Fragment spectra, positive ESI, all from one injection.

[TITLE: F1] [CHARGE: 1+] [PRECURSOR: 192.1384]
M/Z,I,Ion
119.0493,1000,C8H7O+ loss of C4H11N
192.1384,991,C12H18NO+ precursor
128.0193,121,
100.0758,61,C5H10NO+ loss of C7H8
Interpretation: Ion formula C12H18NO+; adduct and structure open. Class: Benzene and substituted derivatives. (p = 1.00). Retention time: 1.1 min.

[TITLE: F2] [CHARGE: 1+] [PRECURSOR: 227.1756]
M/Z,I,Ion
100.1121,1000,C6H14N+ loss of C6H9NO2
227.1755,497,C12H23N2O2+ precursor
209.1650,337,C12H21N2O+ loss of H2O
83.0858,40,
90.9767,36,
Interpretation: Ion formula C12H23N2O2+; adduct and structure open. (p = 1.00). Retention time: 1.6 min.

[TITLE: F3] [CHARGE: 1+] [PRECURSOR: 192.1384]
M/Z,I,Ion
119.0492,1000,C8H7O+ loss of C4H11N
192.1383,912,C12H18NO+ precursor
128.0193,107,
100.0757,56,C5H10NO+ loss of C7H8
Interpretation: Ion formula C12H18NO+; adduct and structure open. (p = 1.00). Retention time: 1.2 min.

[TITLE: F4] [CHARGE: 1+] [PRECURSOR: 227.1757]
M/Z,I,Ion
100.1122,1000,C6H14N+ loss of C6H9NO2
227.1755,543,C12H23N2O2+ precursor
209.1651,347,C12H21N2O+ loss of H2O
90.9767,148,
83.0858,40,C6H11+ loss of C6H12N2O2
Interpretation: Ion formula C12H23N2O2+; adduct and structure open. (p = 1.00). Retention time: 1.5 min.

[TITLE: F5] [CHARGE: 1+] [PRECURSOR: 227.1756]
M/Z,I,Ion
100.1122,1000,C6H14N+ loss of C6H9NO2
227.1755,520,C12H23N2O2+ precursor
209.1651,338,C12H21N2O+ loss of H2O
90.9767,69,
83.0856,40,C6H11+ loss of C6H12N2O2
Interpretation: Ion formula C12H23N2O2+; adduct and structure open. (p = 1.00). Retention time: 1.5 min.

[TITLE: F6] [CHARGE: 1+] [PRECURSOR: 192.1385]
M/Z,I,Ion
119.0493,1000,C8H7O+ loss of C4H11N
192.1384,871,C12H18NO+ precursor
128.0194,148,
100.0758,58,C5H10NO+ loss of C7H8
Interpretation: Ion formula C12H18NO+; adduct and structure open. (p = 1.00). Retention time: 1.0 min.

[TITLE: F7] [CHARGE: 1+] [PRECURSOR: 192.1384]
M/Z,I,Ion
119.0493,1000,C8H7O+ loss of C4H11N
192.1384,871,C12H18NO+ precursor
128.0193,74,
100.0758,58,C5H10NO+ loss of C7H8
109.0649,31,
Interpretation: Ion formula C12H18NO+; adduct and structure open. (p = 1.00). Retention time: 1.4 min.

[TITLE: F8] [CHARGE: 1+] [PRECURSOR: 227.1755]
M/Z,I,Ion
100.1121,1000,C6H14N+ loss of C6H9NO2
227.1756,524,C12H23N2O2+ precursor
209.1649,338,C12H21N2O+ loss of H2O
83.0856,44,C6H11+ loss of C6H12N2O2
Interpretation: Ion formula C12H23N2O2+; adduct and structure open. (p = 1.00). Retention time: 1.8 min.

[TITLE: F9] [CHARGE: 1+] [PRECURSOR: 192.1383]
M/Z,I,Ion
119.0492,1000,C8H7O+ loss of C4H11N
192.1384,851,C12H18NO+ precursor
128.0193,223,
100.0758,58,C5H10NO+ loss of C7H8
100.0244,31,
Interpretation: Ion formula C12H18NO+; adduct and structure open. (p = 1.00). Retention time: 0.9 min.

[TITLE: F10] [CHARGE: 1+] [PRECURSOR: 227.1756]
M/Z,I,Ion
100.1122,1000,C6H14N+ loss of C6H9NO2
227.1756,477,C12H23N2O2+ precursor
209.1651,340,C12H21N2O+ loss of H2O
83.0857,34,
Interpretation: Ion formula C12H23N2O2+; adduct and structure open. (p = 1.00). Retention time: 1.7 min.

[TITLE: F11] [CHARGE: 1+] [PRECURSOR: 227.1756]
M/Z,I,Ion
100.1121,1000,C6H14N+ loss of C6H9NO2
227.1753,500,C12H23N2O2+ precursor
209.1650,326,C12H21N2O+ loss of H2O
90.9767,297,
83.0857,36,
Interpretation: Ion formula C12H23N2O2+; adduct and structure open. (p = 1.00). Retention time: 1.3 min.

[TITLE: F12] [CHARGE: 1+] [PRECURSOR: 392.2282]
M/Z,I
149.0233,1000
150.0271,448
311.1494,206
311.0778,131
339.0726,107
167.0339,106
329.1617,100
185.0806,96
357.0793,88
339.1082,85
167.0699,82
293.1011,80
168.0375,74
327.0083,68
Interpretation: No annotation. Retention time: 1.7 min.

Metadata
Source given for the study: environmental samples
Mass spectrometer: Q Exactive
This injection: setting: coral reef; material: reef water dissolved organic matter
Dataset: Moorea2021 Diel PearlJam Recharge
Keywords: Coral reefs, DOM
